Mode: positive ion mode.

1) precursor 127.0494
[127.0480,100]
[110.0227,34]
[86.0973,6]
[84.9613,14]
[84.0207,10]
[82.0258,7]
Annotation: Likely formula C5H6N2O2 ([M+H]+, ion C5H7N2O2+). RT 0.5 min.
Candidates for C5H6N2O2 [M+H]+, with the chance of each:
Thymine, Cc1cnc(O)nc1O 0.25
6-methyl-1H-pyrimidine-2,4-dione, Cc1cc(=O)[nH]c(=O)[nH]1 0.04
none of these 0.71
Annotated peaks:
110.0227: C5H4NO2+ loss of NH3
127.0480: precursor

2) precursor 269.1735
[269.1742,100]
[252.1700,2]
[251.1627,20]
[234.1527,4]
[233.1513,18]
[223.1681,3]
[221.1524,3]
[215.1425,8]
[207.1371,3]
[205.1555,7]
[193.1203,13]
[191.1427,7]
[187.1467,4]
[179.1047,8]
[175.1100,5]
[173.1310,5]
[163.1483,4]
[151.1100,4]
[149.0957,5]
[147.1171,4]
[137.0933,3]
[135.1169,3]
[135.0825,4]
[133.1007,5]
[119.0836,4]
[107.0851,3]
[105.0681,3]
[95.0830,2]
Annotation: Level 3: related to the [M+H]+ ion of 14-Hydroxy-Parthenolide, C=C1C(=O)OC2C1CCC(CO)=CCCC1(C)OC21, with +H4 (+4.0313 Da). Formula C15H24O4, [M+H]+. The link is tentative. RT 2.6 min.
Annotated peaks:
105.0681: C8H9+
107.0851: C8H11+
133.1007: C10H13+
135.1169: C10H15+
151.1100: C10H15O+
173.1310: C13H17+ loss of C2H8O4
175.1100: C12H15O+ loss of C3H10O3
187.1467: C14H19+ loss of CH6O4
191.1427: C13H19O+ loss of C2H6O3
193.1203: C12H17O2+ loss of C3H8O2
215.1425: C15H19O+ loss of 3 H2O
221.1524: C14H21O2+ loss of CH4O2
223.1681: C14H23O2+ loss of CH2O2
233.1513: C15H21O2+ loss of 2 H2O
251.1627: C15H23O3+ loss of H2O
269.1742: precursor

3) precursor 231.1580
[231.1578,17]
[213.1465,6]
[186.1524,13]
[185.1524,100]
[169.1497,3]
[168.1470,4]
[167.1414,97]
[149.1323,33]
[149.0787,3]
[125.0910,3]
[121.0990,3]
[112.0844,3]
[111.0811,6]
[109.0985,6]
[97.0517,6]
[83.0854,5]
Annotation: Likely formula C12H22O4 ([M+H]+, ion C12H23O4+). RT 4.2 min.
Annotated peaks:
83.0854: C6H11+
149.1323: C11H17+ loss of CH6O4
167.1414: C11H19O+ loss of CH2O2 + H2O
185.1524: C11H21O2+ loss of CH2O2
213.1465: C12H21O3+ loss of H2O
231.1578: precursor

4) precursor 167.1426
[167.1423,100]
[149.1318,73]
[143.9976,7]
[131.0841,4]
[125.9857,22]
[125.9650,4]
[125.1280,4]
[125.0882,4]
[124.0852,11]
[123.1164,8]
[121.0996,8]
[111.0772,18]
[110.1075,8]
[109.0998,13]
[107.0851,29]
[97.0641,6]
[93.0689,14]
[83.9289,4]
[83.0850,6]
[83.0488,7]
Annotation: The ion is C11H19O+. RT 4.2 min.
Annotated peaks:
83.0488: C5H7O+ loss of C6H12
83.0850: C6H11+ loss of C5H8O
93.0689: C7H9+ loss of C4H10O
97.0641: C6H9O+ loss of C5H10
107.0851: C8H11+ loss of C3H8O
109.0998: C8H13+ loss of C3H6O
121.0996: C9H13+ loss of C2H6O
123.1164: C9H15+ loss of C2H4O
149.1318: C11H17+ loss of H2O
167.1423: precursor

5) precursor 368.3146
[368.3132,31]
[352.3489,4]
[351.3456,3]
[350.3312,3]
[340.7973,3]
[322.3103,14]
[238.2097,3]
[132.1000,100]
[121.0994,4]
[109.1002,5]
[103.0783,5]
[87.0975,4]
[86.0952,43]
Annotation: [M+H]+ of FA 16:1 amide of leucine, C22H41NO3. RT 7.1 min.
Annotated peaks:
86.0952: C5H12N+
109.1002: C8H13+
121.0994: C9H13+
132.1000: C6H14NO2+
322.3103: C21H40NO+ loss of CH2O2
368.3132: precursor

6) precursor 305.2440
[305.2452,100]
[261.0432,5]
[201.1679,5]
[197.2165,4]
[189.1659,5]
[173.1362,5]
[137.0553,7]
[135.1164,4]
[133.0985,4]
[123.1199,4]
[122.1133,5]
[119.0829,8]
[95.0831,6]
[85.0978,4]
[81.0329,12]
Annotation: The ion is C18H34NaO2+. This ion alone may not settle the call. RT 7.8 min.
Annotated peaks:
81.0329: C5H5O+
135.1164: C10H15+
137.0553: C6H10NaO2+
305.2452: precursor

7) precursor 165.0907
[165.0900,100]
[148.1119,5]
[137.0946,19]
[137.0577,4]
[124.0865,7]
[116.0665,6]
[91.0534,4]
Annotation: The ion is C10H13O2+. May be an in-source fragment. RT 9.3 min.
Annotated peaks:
91.0534: C7H7+ loss of C3H6O2
137.0946: C9H13O+ loss of CO
165.0900: precursor

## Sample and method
Source: Homo sapiens
Instrument: maXis
Study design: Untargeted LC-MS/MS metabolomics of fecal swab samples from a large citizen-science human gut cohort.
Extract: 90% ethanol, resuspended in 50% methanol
Material: feces
Clinical group: healthy
Title: AmericanGut3K dataset
